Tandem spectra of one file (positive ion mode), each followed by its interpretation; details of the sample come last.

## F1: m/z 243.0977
over 20%: 197.092 [C9H13N2O3+] 225.088 [C10H13N2O4+] 128.070 [C6H10NO2+] 141.063
5 to 20%: 169.097 [C8H13N2O2+] 198.101 151.089 199.103 164.033 [C8H6NO3+]
up to 5%: 226.090 129.103 [C6H13N2O+] 180.067 [C9H10NO3+] 123.050 134.059 199.080 199.183 136.077 100.073 154.070
Annotation: Likely formula C10H14N2O5 ([M+H]+, ion C10H15N2O5+). Confidence 0.91. tR 6.6 min.
Ranked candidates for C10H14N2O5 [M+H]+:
O=C(O)CCC1NC(=O)C2CC(O)CN2C1=O (in silico) 13%
O=C(O)C(O)CC1NC(=O)C2CCCN2C1=O (in silico) 3%
not listed 84%

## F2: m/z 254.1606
over 20%: 195.112 [C10H15N2O2+] 167.117 [C9H15N2O+]
5 to 20%: 196.116 125.071 [C6H9N2O+] 254.162 [C11H20N5O2+ precursor] 194.127 [C10H16N3O+] 98.060 [C5H8NO+]
up to 5%: 137.044 168.118
Annotation: Likely formula C11H19N5O2 ([M+H]+, ion C11H20N5O2+). Confidence 0.96. tR 6.9 min.
Ranked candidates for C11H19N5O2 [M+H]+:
Verpacamide A, NC(N)=NCCCC1NC(=O)C2CCCN2C1=O 35%
not listed 65%

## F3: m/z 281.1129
over 20%: 120.083 [C8H10N+]
5 to 20%: 166.948 103.053 [C8H7+] 183.909 111.147 124.087 130.064 [C9H8N+] 190.063 136.077 [C8H10NO+] 189.093 [C12H13O2+] 247.063 121.083 130.925 120.111
Annotation: Likely formula C13H16N2O5 ([M+H]+, ion C13H17N2O5+). Confidence 0.93. tR 7.1 min.
Ranked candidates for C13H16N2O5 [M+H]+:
H-phe-asp-oh, NC(Cc1ccccc1)C(=O)NC(CC(=O)O)C(=O)O 23%
Asp-Phe, NC(CC(=O)O)C(=O)NC(Cc1ccccc1)C(=O)O 4%
CC(NC(=O)NC(Cc1ccccc1)C(=O)O)C(=O)O (in silico) 3%
not listed 70%

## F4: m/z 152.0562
over 20%: 135.030 [C5H3N4O+] 110.035 [C4H4N3O+] 152.055 107.037 [C4H3N4+] 128.045
5 to 20%: 136.032 111.033 135.064 109.076 122.060 134.047 [C5H4N5+] 110.085
up to 5%: 132.968 124.079
Annotation: Ion formula C5H6N5O+; adduct and structure open. Confidence 1.00. tR 8.3 min.

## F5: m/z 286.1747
over 20%: 127.087 [C6H11N2O+] 229.155 [C11H21N2O3+] 183.149 [C10H19N2O+] 155.082 [C7H11N2O2+] 128.088
5 to 20%: 143.117 [C7H15N2O+] 116.072 [C5H10NO2+] 230.159 223.151 269.150 [C13H21N2O4+] 184.154 110.070 [C5H8N3+] 152.059 211.120 174.057 128.072 [C6H10NO2+] 175.117 286.176 [C13H24N3O4+ precursor] 109.084 199.074 [C8H11N2O4+] 195.116 129.104 [C6H13N2O+] 120.077 [C3H10N3O2+] 169.102 284.126 126.081
up to 5%: 137.027 224.128 [C12H18NO3+]
Annotation: Likely formula C13H23N3O4 ([M+H]+, ion C13H24N3O4+). Confidence 0.90. tR 8.4 min.
Ranked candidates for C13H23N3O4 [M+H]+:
Gly-Pro-Ile, CCC(C)C(NC(=O)C1CCCN1C(=O)CN)C(=O)O 13%
Gly-Pro-Leu, CC(C)CC(NC(=O)C1CCCN1C(=O)CN)C(=O)O 8%
not listed 79%

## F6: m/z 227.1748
over 20%: 154.160 [C10H20N+] 182.155 [C11H20NO+] 114.092 [C6H12NO+] 227.174 [C12H23N2O2+ precursor] 155.162
5 to 20%: 199.179 [C11H23N2O+] 178.028 171.113 [C8H15N2O2+] 114.118 126.089 115.093 115.054 [C9H7+] 200.183 202.091 95.087 [C7H11+] 212.037 135.114 [C5H15N2O2+] 140.102 96.076 98.094 138.112 138.997 162.056 167.063 201.099 106.071 166.045 149.132 [C11H17+]
Annotation: Likely formula C12H22N2O2 ([M+H]+, ion C12H23N2O2+). Confidence 0.92. tR 9.7 min.
Ranked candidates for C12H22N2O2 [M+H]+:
Cyclo(L-leucyl-leucyl), CC(C)CC1NC(=O)C(CC(C)C)NC1=O 49%
Cyclo-(Leu-Ile), CCC(C)C1N=C(O)C(CC(C)C)N=C1O 6%
cyclo(L-isoleucyl-isoleucyl), CCC(C)C1NC(=O)C(C(C)CC)NC1=O 5%
not listed 40%

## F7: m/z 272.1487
over 20%: 180.138 [C11H18NO+] 254.139 [C13H20NO4+] 208.134 [C12H18NO2+]
5 to 20%: 255.142 209.139 226.144 [C12H20NO3+] 152.105 [C9H14NO+] 181.140 126.127 [C8H16N+] 272.148 [C13H22NO5+ precursor] 140.070 [C7H10NO2+] 172.132 [C9H18NO2+] 112.076 [C6H10NO+] 95.048 [C6H7O+] 101.023 [C4H5O3+] 123.044 [C7H7O2+] 145.100 [C11H13+] 256.260
up to 5%: 163.128 227.146 115.067 227.246 124.083 152.151 224.103 119.085 141.070 111.064
Annotation: Likely formula C13H21NO5 ([M+H]+, ion C13H22NO5+). Confidence 0.80. tR 10.3 min.

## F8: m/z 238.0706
over 20%: 137.023 [C7H5O3+] 192.066 [C10H10NO3+]
5 to 20%: 238.071 [C11H12NO5+ precursor] 138.025 164.069 109.028 [C6H5O2+]
up to 5%: 139.028 167.078 193.066 147.047 107.012 121.098 165.072
Annotation: Likely formula C11H11NO5 ([M+H]+, ion C11H12NO5+). Likely class: Carboxylic acids and derivatives. Confidence 0.97. tR 11.2 min.

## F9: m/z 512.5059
over 20%: 256.263 [C16H34NO+] 283.261 [C18H35O2+] 512.501 [C32H66NO3+ precursor] 257.264
5 to 20%: 311.293 [C20H39O2+] 228.234 [C14H30NO+] 284.266 274.285 239.186 510.189 198.117 375.202 286.139 380.224 466.129 237.073 240.137 98.062 [C5H8NO+] 229.085 240.184 235.051 242.280 274.124 223.112 236.126 496.079 235.101 374.198
Annotation: Ion formula C32H66NO3+; adduct and structure open. Confidence 0.94. tR 11.3 min.

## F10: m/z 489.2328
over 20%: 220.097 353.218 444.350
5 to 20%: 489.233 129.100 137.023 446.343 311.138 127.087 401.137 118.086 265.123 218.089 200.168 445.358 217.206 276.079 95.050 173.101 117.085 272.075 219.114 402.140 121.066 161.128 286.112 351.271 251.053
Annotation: Not annotated. tR 11.4 min.

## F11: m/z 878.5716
over 20%: 575.504 [C37H67O4+] 576.505 577.516
5 to 20%: 489.230 578.508 220.040 795.532 286.066 794.540 188.087 268.055 559.523 [C34H72O3P+] 326.069 304.080 132.111
up to 5%: 120.086 206.104 [C8H16NO5+] 290.039 860.566 135.122 353.221 513.180 876.860 248.118 509.191 397.086 875.411 592.320
Annotation: Likely formula C45H84NO13P ([M+H]+, ion C45H85NO13P+). Confidence 0.94. tR 11.4 min.
Ranked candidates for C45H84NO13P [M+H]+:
CCCCCC=CCC=CCCCCCCCC(=O)OC(COC(=O)CCCCCCCCCCCCCCC)COP(=O)(O)OCCNCC1(O)OCC(O)C(O)C1O 30%
not listed 70%

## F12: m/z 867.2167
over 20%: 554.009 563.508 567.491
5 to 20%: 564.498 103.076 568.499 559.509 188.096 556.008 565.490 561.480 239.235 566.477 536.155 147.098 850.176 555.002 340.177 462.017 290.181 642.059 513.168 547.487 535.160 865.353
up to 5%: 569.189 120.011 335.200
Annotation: Unknown. tR 11.7 min.

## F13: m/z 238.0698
over 20%: 137.023 [C7H5O3+]
5 to 20%: 238.071 [C11H12NO5+ precursor] 164.072 [C9H10NO2+] 192.063 138.026 109.029 [C6H5O2+]
up to 5%: 107.013 162.050 165.078 98.061 123.116 119.075 193.075 127.038 146.969 179.122 194.111
Annotation: Likely formula C11H11NO5 ([M+H]+, ion C11H12NO5+). Confidence 0.97. tR 11.7 min.

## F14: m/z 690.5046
over 20%: 549.485 [C35H65O4+] 550.492 [C31H69NO4P+]
5 to 20%: 551.504 [C35H67O4+] 237.222 [C16H29O+] 239.236 [C16H31O+]
up to 5%: 311.259 [C19H35O3+] 237.113 95.084 137.130 312.257 111.117 313.258 362.225 280.268 109.100 123.081 439.122 185.127 280.298 569.424 153.054 376.210 633.150
Annotation: Level 3: PE 32:1 | C37H72NO8P | [M+H]+. Sum composition; the individual chains are not resolved. tR 12.1 min.

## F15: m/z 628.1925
over 20%: 355.070 299.061 [C9H15O11+] 223.063 285.009 [C7H9O12+] 225.043 359.028 356.070
5 to 20%: 357.069 [C11H17O13+] 300.062 371.099 [C16H19O10+] 224.065 303.020 [C7H11O13+] 266.998 [C7H7O11+] 281.050 [C9H13O10+] 286.011 429.090 [C14H21O15+] 301.060 373.079 167.055 [C5H11O6+] 226.046 360.030 361.028 268.979 [C6H5O12+] 287.006 297.081 [C10H17O10+] 358.071
up to 5%: 372.102 341.015 [C13H9O11+]
Annotation: Level 4: C27H34NO16+. tR 12.4 min.

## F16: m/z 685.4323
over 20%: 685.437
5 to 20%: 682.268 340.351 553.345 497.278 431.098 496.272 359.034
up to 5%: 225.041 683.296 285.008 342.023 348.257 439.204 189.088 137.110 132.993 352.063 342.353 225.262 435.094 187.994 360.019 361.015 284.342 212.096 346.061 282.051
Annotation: Unknown. tR 12.9 min.

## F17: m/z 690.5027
over 20%: 549.489 [C35H65O4+] 550.492
5 to 20%: 551.498 226.951 239.238 [C16H31O+] 237.222 [C16H29O+]
up to 5%: 216.921 313.274 [C19H37O3+] 135.116 [C10H15+] 352.897 109.105 219.215 311.259 97.104 151.155 282.273 552.496 280.261 216.068 158.975 549.397 140.068 613.436
Annotation: Ion formula C37H73NO8P+; adduct and structure open. Likely class: Glycerophospholipids. Confidence 0.97. tR 14.3 min.

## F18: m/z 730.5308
over 20%: 589.517 [C38H69O4+] 590.523
5 to 20%: 294.280 [C19H36NO+] 591.517 111.078 265.251 [C18H33O+] 135.119 151.150 [C11H19+]
up to 5%: 109.099 179.176 592.518 321.275 97.105 111.116 251.234 184.049 107.087 474.123 311.081 121.098 139.112 326.279 643.074 248.107 521.160 109.066 215.074 247.240
Annotation: Likely formula C40H76NO8P ([M+H]+, ion C40H77NO8P+). Likely class: Glycerophospholipids. Confidence 0.94. tR 18.9 min.

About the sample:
Source given for the study: Colostethus panamansis
Acquired on: maXis
This injection: medium: R2A broth; setting: dorsal skin; extract: ethyl acetate
Dataset: 3D molecular cartography of the Panamanian rocket frog Colostethus panamansis (Dendrobatidae)
Repository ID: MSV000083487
